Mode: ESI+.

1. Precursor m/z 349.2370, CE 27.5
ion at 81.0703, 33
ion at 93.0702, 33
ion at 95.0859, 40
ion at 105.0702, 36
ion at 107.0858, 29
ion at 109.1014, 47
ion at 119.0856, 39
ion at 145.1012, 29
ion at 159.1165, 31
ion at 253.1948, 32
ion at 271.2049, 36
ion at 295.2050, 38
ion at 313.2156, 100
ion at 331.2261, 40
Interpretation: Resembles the [M+H-H2O]+ spectrum of cholic acid (CC(CCC(=O)O)C1CCC2C3C(O)CC4CC(O)CCC4(C)C3CC(O)C12C, m/z 391.2843); the precursor differs by -C3H6. 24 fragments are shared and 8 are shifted. Ion formula C21H33O4+. The link is tentative.
Peak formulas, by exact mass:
- m/z 81.0703 C6H9+
- m/z 93.0702 C7H9+
- m/z 95.0859 C7H11+
- m/z 105.0702 C8H9+
- m/z 107.0858 C8H11+
- m/z 109.1014 C8H13+
- m/z 119.0856 C9H11+
- m/z 145.1012 C11H13+
- m/z 159.1165 C12H15+
- m/z 295.2050 C21H27O+
- m/z 313.2156 C21H29O2+
- m/z 331.2261 C21H31O3+

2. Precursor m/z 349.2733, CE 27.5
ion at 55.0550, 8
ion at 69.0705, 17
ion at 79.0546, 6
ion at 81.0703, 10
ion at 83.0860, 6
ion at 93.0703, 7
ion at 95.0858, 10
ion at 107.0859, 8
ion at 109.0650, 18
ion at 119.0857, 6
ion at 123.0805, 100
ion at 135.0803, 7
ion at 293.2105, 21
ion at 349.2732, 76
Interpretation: Ion C22H37O3+, likely [M+H]+ of C22H36O3; structure open. Estimated probability 0.85.
Structure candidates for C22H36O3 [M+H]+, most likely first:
- 0.54 12,15-Epoxy-13,14-dimethyleicosa-10,12,14-trienoic acid, CCCCCc1oc(C=CCCCCCCCCC(=O)O)c(C)c1C
- 0.46 something else
Peak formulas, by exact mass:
- m/z 55.0550 C4H7+
- m/z 69.0705 C5H9+
- m/z 79.0546 C6H7+
- m/z 81.0703 C6H9+
- m/z 83.0860 C6H11+
- m/z 93.0703 C7H9+
- m/z 95.0858 C7H11+
- m/z 107.0859 C8H11+
- m/z 109.0650 C7H9O+
- m/z 119.0857 C9H11+
- m/z 123.0805 C8H11O+
- m/z 135.0803 C9H11O+
- m/z 293.2105 C18H29O3+
- m/z 349.2732 C22H37O3+ precursor

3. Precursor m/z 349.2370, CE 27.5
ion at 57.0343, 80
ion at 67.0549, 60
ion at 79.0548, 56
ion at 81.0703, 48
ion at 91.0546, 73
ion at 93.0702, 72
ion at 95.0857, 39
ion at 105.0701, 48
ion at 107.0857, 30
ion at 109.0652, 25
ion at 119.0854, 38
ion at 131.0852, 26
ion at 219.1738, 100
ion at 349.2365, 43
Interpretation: Ion formula C21H33O4+; adduct and structure open. Estimated probability 0.98.
Peak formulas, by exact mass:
- m/z 57.0343 C3H5O+
- m/z 67.0549 C5H7+
- m/z 79.0548 C6H7+
- m/z 81.0703 C6H9+
- m/z 91.0546 C7H7+
- m/z 93.0702 C7H9+
- m/z 95.0857 C7H11+
- m/z 105.0701 C8H9+
- m/z 107.0857 C8H11+
- m/z 109.0652 C7H9O+
- m/z 119.0854 C9H11+
- m/z 131.0852 C10H11+
- m/z 219.1738 C15H23O+
- m/z 349.2365 C21H33O4+ precursor

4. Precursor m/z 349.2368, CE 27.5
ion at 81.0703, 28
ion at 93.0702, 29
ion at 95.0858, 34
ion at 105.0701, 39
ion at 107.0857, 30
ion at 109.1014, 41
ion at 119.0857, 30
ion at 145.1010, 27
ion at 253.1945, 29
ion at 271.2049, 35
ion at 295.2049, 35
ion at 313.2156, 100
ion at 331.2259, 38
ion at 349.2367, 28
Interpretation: Level 3: related to the [M+H-H2O]+ ion of cholic acid, CC(CCC(=O)O)C1CCC2C3C(O)CC4CC(O)CCC4(C)C3CC(O)C12C, with -C3H6 (-42.0470 Da). 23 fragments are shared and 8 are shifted. Ion formula C21H33O4+. The scaffold is a hypothesis.
Peak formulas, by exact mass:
- m/z 81.0703 C6H9+
- m/z 93.0702 C7H9+
- m/z 95.0858 C7H11+
- m/z 105.0701 C8H9+
- m/z 107.0857 C8H11+
- m/z 109.1014 C8H13+
- m/z 119.0857 C9H11+
- m/z 145.1010 C11H13+
- m/z 295.2049 C21H27O+
- m/z 313.2156 C21H29O2+
- m/z 331.2259 C21H31O3+
- m/z 349.2367 C21H33O4+ precursor

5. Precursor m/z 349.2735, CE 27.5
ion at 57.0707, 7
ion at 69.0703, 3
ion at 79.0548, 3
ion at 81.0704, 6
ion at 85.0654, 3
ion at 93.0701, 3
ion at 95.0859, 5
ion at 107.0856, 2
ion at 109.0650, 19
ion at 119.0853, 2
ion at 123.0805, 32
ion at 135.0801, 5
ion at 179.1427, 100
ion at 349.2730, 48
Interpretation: Ion formula C22H37O3+; adduct and structure open. Class: Fatty Acyls. Estimated probability 1.00.
Peak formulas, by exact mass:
- m/z 57.0707 C4H9+
- m/z 81.0704 C6H9+
- m/z 95.0859 C7H11+
- m/z 109.0650 C7H9O+
- m/z 123.0805 C8H11O+
- m/z 135.0801 C9H11O+
- m/z 179.1427 C12H19O+
- m/z 349.2730 C22H37O3+ precursor

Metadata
Study organism: Crataegus pinnatifida
MS platform: Q Exactive
Title: Reference metabolome of Crataegus pinnatifida, several tissues, redundant spectra removed
